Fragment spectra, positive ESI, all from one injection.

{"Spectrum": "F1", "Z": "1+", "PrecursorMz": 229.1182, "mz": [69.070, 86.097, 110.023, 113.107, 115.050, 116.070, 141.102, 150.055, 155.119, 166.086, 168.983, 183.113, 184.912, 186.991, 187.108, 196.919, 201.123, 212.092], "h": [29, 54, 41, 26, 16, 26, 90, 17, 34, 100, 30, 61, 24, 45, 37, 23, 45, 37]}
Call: The ion is C10H17N2O4+. Class: Carboxylic acids and derivatives. It comes off at 238 s. Collision energy 32.
Peak formulas, by exact mass: 212.092: C10H14NO4+ loss of NH3; 201.123: C9H17N2O3+ loss of CO; 187.108: C8H15N2O3+ loss of C2H2O; 183.113: C9H15N2O2+ loss of CH2O2; 166.086: C9H12NO2+ loss of CH5NO2; 155.119: C8H15N2O+ loss of C2H2O3; 150.055: C8H8NO2+ loss of C2H9NO2; 141.102: C7H13N2O+ loss of C3H4O3; 116.070: C5H10NO2+; 115.050: C4H7N2O2+; 113.107: C6H13N2+; 110.023: C5H4NO2+; 86.097: C5H12N+; 69.070: C5H9+

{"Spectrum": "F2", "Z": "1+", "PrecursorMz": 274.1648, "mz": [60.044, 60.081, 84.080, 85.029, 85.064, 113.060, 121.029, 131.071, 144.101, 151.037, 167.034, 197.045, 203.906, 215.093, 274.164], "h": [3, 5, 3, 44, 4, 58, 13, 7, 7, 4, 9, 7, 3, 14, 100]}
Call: acylcarnitine; CAR 6:1;O; C13H23NO5; [M+H]+. The places of the oxygens and of any double bond are not determined. It comes off at 238 s. Collision energy 32.
Peak formulas, by exact mass: 274.164: C13H24NO5+ (precursor); 131.071: C6H11O3+; 121.029: C7H5O2+; 113.060: C6H9O2+; 85.064: C5H9O+; 85.029: C4H5O2+; 84.080: C5H10N+; 60.081: C3H10N+; 60.044: C2H6NO+

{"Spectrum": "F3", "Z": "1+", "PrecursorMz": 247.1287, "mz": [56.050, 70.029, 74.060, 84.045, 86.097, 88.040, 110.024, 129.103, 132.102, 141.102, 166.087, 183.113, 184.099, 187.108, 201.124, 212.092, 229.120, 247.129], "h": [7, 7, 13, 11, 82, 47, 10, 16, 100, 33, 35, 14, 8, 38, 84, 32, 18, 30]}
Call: Putatively aspartylleucine (C10H18N2O5, [M+H]+): CC(C)CC(NC(=O)C(N)CC(=O)O)C(=O)O Regioisomers cannot be ruled out by MS2. (Organic acids and derivatives > Carboxylic acids and derivatives). It comes off at 239 s. Collision energy 32.
Peak formulas, by exact mass: 247.129: C10H19N2O5+ (precursor); 212.092: C10H14NO4+ loss of H2O + NH3; 201.124: C9H17N2O3+ loss of CH2O2; 187.108: C8H15N2O3+ loss of C2H4O2; 183.113: C9H15N2O2+ loss of CH2O2 + H2O; 141.102: C7H13N2O+; 132.102: C6H14NO2+; 129.103: C6H13N2O+; 110.024: C5H4NO2+; 88.040: C3H6NO2+; 86.097: C5H12N+; 84.045: C4H6NO+; 74.060: C3H8NO+; 70.029: C3H4NO+; 56.050: C3H6N+

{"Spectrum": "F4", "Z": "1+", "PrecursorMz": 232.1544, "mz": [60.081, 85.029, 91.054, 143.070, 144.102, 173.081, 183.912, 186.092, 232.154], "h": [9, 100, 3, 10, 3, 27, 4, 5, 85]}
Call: CAR 4:0, C11H22NO4, [M]+ (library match). Class: acylcarnitine. It comes off at 239 s. Collision energy 32.
Peak formulas, by exact mass: 232.154: C11H22NO4+ (precursor); 173.081: C8H13O4+ loss of C3H9N; 144.102: C7H14NO2+ loss of C4H8O2; 85.029: C4H5O2+; 60.081: C3H10N+

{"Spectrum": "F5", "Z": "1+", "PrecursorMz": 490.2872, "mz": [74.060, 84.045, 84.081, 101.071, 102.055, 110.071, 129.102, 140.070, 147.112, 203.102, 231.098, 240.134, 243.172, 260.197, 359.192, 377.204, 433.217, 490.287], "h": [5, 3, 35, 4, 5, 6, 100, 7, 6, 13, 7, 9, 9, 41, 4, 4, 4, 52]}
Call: C21H40N5O8+; most likely C21H39N5O8 as [M+H]+. No structure assigned. It comes off at 239 s. Collision energy 32.
Peak formulas, by exact mass: 490.287: C21H40N5O8+ (precursor); 359.192: C15H27N4O6+; 260.197: C12H26N3O3+; 240.134: C11H18N3O3+; 231.098: C9H15N2O5+; 203.102: C8H15N2O4+; 140.070: C7H10NO2+; 129.102: C6H13N2O+; 110.071: C5H8N3+; 102.055: C4H8NO2+; 84.081: C5H10N+; 74.060: C3H8NO+
Chance of each structure for C21H39N5O8 [M+H]+: CC(C)CC(NC(=O)C(CCCCN)NC(=O)C(CCC(=O)O)NC(=O)C(N)C(C)O)C(=O)O (in silico): 0.10; CCC(C)C(NC(=O)C(CCCCN)NC(=O)C(CCC(=O)O)NC(=O)C(N)C(C)O)C(=O)O (in silico): 0.03; not listed: 0.87

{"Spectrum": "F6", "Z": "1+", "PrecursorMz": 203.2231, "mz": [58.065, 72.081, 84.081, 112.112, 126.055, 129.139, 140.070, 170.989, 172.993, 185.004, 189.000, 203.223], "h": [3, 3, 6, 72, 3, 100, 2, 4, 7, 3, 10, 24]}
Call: Spermine, C10H26N4, [M+H]+, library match (level 2). SMILES NCCCNCCCCNCCCN. (Organonitrogen compounds). It comes off at 239 s. Collision energy 32.
Peak formulas, by exact mass: 203.223: C10H27N4+ (precursor); 129.139: C7H17N2+ (piece *CCCCNCCCN); 84.081: C5H10N+; 72.081: C4H10N+; 58.065: C3H8N+

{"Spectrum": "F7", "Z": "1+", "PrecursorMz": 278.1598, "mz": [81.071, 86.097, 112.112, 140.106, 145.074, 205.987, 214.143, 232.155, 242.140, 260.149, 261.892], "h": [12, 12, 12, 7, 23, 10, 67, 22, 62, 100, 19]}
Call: C12H24NO6+; most likely C12H23NO6 as [M+H]+. No structure assigned. It comes off at 240 s. Collision energy 32.
Peak formulas, by exact mass: 260.149: C12H22NO5+ loss of H2O; 242.140: C12H20NO4+ loss of 2 H2O; 232.155: C11H22NO4+ loss of CH2O2; 214.143: C11H20NO3+ loss of CH2O2 + H2O; 112.112: C7H14N+; 86.097: C5H12N+; 81.071: C6H9+

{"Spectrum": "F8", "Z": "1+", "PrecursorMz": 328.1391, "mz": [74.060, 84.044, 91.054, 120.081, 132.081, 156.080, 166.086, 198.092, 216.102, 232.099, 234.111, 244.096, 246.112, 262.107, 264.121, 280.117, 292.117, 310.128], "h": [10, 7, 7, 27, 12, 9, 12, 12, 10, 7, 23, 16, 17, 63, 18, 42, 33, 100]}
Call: C15H22NO7+; most likely C15H21NO7 as [M+H]+. No structure assigned. Class: Carboxylic acids and derivatives. It comes off at 240 s. Collision energy 32.
Peak formulas, by exact mass: 310.128: C15H20NO6+ loss of H2O; 280.117: C14H18NO5+ loss of CH4O2; 262.107: C14H16NO4+ loss of CH6O3; 246.112: C14H16NO3+ loss of CH6O4; 216.102: C13H14NO2+; 198.092: C13H12NO+; 166.086: C9H12NO2+; 156.080: C11H10N+; 132.081: C9H10N+; 120.081: C8H10N+; 91.054: C7H7+; 84.044: C4H6NO+; 74.060: C3H8NO+

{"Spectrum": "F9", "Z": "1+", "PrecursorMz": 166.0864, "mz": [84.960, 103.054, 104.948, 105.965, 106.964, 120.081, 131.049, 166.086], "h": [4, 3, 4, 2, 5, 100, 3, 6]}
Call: [M+H]+ of Phenylalanine (C9H11NO2); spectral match. NC(Cc1ccccc1)C(=O)O. Belongs to Organic acids and derivatives / Carboxylic acids and derivatives. Co-elutes with F3, which gives this ion as a fragment: possibly formed in the source. It comes off at 242 s. Collision energy 32.
Peak formulas, by exact mass: 166.086: C9H12NO2+ (precursor); 131.049: C9H7O+ loss of H2O + NH3; 120.081: C8H10N+ loss of CH2O2; 103.054: C8H7+ loss of CH5NO2

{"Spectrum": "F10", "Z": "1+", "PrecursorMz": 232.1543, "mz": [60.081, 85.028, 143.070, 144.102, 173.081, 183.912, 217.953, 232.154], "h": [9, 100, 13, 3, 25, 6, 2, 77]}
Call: [M]+ of CAR 4:0, C11H22NO4; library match, given at the level the spectrum supports. Branching and the place of the chain on the backbone are not determined. (acylcarnitine) May be an in-source fragment of F7. It comes off at 243 s. Collision energy 32.
Peak formulas, by exact mass: 232.154: C11H22NO4+ (precursor); 173.081: C8H13O4+ loss of C3H9N; 144.102: C7H14NO2+ loss of C4H8O2; 85.028: C4H5O2+; 60.081: C3H10N+

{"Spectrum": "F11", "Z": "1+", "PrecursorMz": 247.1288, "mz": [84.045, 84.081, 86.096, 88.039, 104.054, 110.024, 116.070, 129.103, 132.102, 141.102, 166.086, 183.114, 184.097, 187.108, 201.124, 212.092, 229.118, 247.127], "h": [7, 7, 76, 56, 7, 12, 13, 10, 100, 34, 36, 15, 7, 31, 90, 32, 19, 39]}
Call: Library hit: aspartylleucine; C10H18N2O5; [M+H]+; CC(C)CC(NC(=O)C(N)CC(=O)O)C(=O)O. A positional isomer or stereoisomer could give the same spectrum. Class: Organic acids and derivatives / Carboxylic acids and derivatives. It comes off at 243 s. Collision energy 32.
Peak formulas, by exact mass: 247.127: C10H19N2O5+ (precursor); 229.118: C10H17N2O4+ loss of H2O; 212.092: C10H14NO4+ loss of H2O + NH3; 201.124: C9H17N2O3+ loss of CH2O2; 187.108: C8H15N2O3+ loss of C2H4O2; 184.097: C9H14NO3+ loss of CH5NO2; 183.114: C9H15N2O2+ loss of CH2O2 + H2O; 166.086: C9H12NO2+ loss of CH7NO3; 141.102: C7H13N2O+; 132.102: C6H14NO2+; 129.103: C6H13N2O+; 116.070: C5H10NO2+; 110.024: C5H4NO2+; 88.039: C3H6NO2+; 86.096: C5H12N+; 84.081: C5H10N+; 84.045: C4H6NO+

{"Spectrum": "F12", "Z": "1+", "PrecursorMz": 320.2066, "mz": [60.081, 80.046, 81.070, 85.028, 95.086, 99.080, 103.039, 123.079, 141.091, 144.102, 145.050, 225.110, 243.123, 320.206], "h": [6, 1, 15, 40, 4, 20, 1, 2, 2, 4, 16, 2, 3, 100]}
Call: CAR 8:0;O2, C15H29NO6, [M+H]+; acylcarnitine by its class-specific fragments. It comes off at 243 s. Collision energy 32.
Peak formulas, by exact mass: 320.206: C15H30NO6+ (precursor); 243.123: C12H19O5+ loss of C3H11NO; 145.050: C6H9O4+; 144.102: C7H14NO2+; 141.091: C8H13O2+; 99.080: C6H11O+; 95.086: C7H11+; 85.028: C4H5O2+; 81.070: C6H9+; 60.081: C3H10N+

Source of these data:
Organism or sample type: Homo sapiens
Instrument: Thermo Q Exactive HF-X Orbitrap
Clinical group: normal semen quality
Birth outcome: Not-live birth
Material: seminal plasma
This injection: chromatography: Reversed phase; Acquity UPLC HSS T3 C18 (100 x 2.1mm, 1.8um); seminal quality: NSQ
Study: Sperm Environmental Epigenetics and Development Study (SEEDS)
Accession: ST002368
